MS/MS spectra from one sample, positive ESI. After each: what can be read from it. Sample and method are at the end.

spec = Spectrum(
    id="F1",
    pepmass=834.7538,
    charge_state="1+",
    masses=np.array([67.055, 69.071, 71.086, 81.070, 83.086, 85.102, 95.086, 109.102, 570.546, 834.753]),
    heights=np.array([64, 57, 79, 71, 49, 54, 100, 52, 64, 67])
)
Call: Likely formula C52H96O6 ([M+NH4]+, ion C52H100NO6+). Elutes at 1389 s.
Assigned peaks: 67.055 C5H7+ | 69.071 C5H9+ | 71.086 C5H11+ | 81.070 C6H9+ | 83.086 C6H11+ | 85.102 C6H13+ | 95.086 C7H11+ | 109.102 C8H13+ | 834.753 precursor

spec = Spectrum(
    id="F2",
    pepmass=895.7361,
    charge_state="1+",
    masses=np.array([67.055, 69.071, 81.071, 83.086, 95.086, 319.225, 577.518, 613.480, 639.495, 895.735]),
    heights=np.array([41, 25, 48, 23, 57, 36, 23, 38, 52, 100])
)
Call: Tentative composition C55H100NaO7+. Elutes at 1465 s.
Assigned peaks: 67.055 C5H7+ | 69.071 C5H9+ | 81.071 C6H9+ | 83.086 C6H11+ | 95.086 C7H11+ | 577.518 C35H70NaO4+ | 895.735 precursor

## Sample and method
Organism or sample type: Homo sapiens
MS platform: Q Exactive Plus
Sample: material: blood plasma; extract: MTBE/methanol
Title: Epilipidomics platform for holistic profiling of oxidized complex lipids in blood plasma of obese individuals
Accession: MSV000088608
